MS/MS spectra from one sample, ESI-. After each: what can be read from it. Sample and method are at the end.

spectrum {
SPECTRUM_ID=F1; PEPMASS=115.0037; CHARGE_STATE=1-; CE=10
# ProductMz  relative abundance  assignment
71.0139  100  C3H3O2-
99.9264  4
115.0038  48  C4H3O4- precursor
}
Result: Ion C4H3O4-, likely [M-H]- of C4H4O4; structure open. RT = 6.5 min.
Structure candidates for C4H4O4 [M-H]-, most likely first: Fumaric acid, O=C(O)C=CC(=O)O, p=0.31; 3-hydroxy-4-oxobut-2-enoic acid, O=CC(O)=CC(=O)O, p=0.11; none of these, p=0.58

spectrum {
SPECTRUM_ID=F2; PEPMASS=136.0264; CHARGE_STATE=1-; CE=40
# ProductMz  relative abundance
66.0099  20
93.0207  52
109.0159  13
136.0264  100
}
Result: The ion is C4H2N5O-. RT = 6.5 min

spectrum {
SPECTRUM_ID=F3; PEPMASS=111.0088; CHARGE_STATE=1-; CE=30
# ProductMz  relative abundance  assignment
67.0189  39  C4H3O-
83.0140  1
85.0294  1
111.0088  100  C5H3O3- precursor
}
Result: Ion C5H3O3-, likely [M-H]- of C5H4O3; structure open. RT = 6.5 min.
Structure candidates for C5H4O3 [M-H]-, most likely first: Citraconic anhydride, CC1=CC(=O)OC1=O, p=0.14; 4-hydroxy-5-methylidenefuran-2-one, C=C1OC(=O)C=C1O, p=0.07; C=C1C=C(O)C(=O)O1 (in silico), p=0.04; none of these, p=0.75

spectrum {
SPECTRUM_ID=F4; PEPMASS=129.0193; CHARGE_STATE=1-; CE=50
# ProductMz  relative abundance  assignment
57.0348  14  C3H5O-
67.0193  9  C4H3O-
85.0296  100  C4H5O2-
95.8873  6
129.0196  14  C5H5O4- precursor
}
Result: The ion is C5H5O4-. RT = 6.5 min

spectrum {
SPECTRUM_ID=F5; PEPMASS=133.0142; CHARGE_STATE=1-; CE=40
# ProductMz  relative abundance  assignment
71.0139  63  C3H3O2-
72.9932  17  C2HO3-
89.0244  7  C3H5O3-
115.0038  100  C4H3O4-
133.0144  56  C4H5O5- precursor
}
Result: The ion is C4H5O5-. Likely class: Hydroxy acids and derivatives. RT = 6.5 min

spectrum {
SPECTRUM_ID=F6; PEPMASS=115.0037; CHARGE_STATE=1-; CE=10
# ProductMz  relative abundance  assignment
53.9924  3
71.0140  100  C3H3O2-
71.0501  3
73.0209  3
99.9259  5
115.0037  59  C4H3O4- precursor
}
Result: Ion C4H3O4-, likely [M-H]- of C4H4O4; structure open. RT = 6.6 min.
Structure candidates for C4H4O4 [M-H]-, most likely first: Fumaric acid, O=C(O)C=CC(=O)O, p=0.16; 3-hydroxy-4-oxobut-2-enoic acid, O=CC(O)=CC(=O)O, p=0.07; 2-oxooxetane-3-carboxylic acid, O=C(O)C1COC1=O, p=0.03; none of these, p=0.74

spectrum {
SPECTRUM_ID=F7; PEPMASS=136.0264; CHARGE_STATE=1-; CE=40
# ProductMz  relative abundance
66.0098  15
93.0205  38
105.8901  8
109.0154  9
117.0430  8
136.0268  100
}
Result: The ion is C4H2N5O-. RT = 6.6 min

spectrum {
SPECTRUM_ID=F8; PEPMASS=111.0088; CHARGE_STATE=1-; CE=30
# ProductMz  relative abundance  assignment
67.0190  39  C4H3O-
85.0295  1
111.0089  100  C5H3O3- precursor
}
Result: Ion C5H3O3-, likely [M-H]- of C5H4O3; structure open. RT = 6.6 min.
Structure candidates for C5H4O3 [M-H]-, most likely first: Citraconic anhydride, CC1=CC(=O)OC1=O, p=0.14; 4-hydroxy-5-methylidenefuran-2-one, C=C1OC(=O)C=C1O, p=0.07; C=C1C=C(O)C(=O)O1 (in silico), p=0.04; none of these, p=0.75

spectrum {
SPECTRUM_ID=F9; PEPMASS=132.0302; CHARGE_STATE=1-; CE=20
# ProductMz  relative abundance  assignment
71.0140  33  C3H3O2-
88.0407  16  C3H6NO2-
89.0245  9  C3H5O3-
115.0038  100  C4H3O4-
132.0311  29  C4H6NO4- precursor
}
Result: The ion is C4H6NO4-. RT = 6.6 min

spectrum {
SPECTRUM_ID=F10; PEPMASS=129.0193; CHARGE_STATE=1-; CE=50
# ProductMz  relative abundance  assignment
57.0349  5  C3H5O-
67.0191  4  C4H3O-
85.0296  100  C4H5O2-
129.0198  11  C5H5O4- precursor
}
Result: The ion is C5H5O4-. RT = 6.6 min

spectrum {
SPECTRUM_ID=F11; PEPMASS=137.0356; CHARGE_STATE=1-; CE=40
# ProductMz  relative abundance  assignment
66.0098  9
88.8978  7
93.0459  100  C5H5N2-
137.0354  22  C6H5N2O2- precursor
}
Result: Ion C6H5N2O2-, likely [M-H]- of C6H6N2O2; structure open. RT = 6.6 min.
Structure candidates for C6H6N2O2 [M-H]-, most likely first: Urocanic acid, O=C(O)C=Cc1cnc[nH]1, p=0.26; 6-aminonicotinic acid, Nc1ccc(C(=O)O)cn1, p=0.04; 2-aminonicotinic acid, Nc1ncccc1C(=O)O, p=0.03; none of these, p=0.67

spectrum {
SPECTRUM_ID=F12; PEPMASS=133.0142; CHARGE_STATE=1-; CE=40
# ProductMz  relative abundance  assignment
59.0138  2
71.0139  64  C3H3O2-
72.9931  17  C2HO3-
89.0244  8  C3H5O3-
115.0037  100  C4H3O4-
133.0143  57  C4H5O5- precursor
}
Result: The ion is C4H5O5-. RT = 6.6 min

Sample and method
Acquired on: Thermo Orbitrap Exploris 120
Preparation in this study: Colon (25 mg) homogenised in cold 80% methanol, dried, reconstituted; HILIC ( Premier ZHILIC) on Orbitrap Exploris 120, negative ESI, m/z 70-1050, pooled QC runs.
Run type: pooled QC
This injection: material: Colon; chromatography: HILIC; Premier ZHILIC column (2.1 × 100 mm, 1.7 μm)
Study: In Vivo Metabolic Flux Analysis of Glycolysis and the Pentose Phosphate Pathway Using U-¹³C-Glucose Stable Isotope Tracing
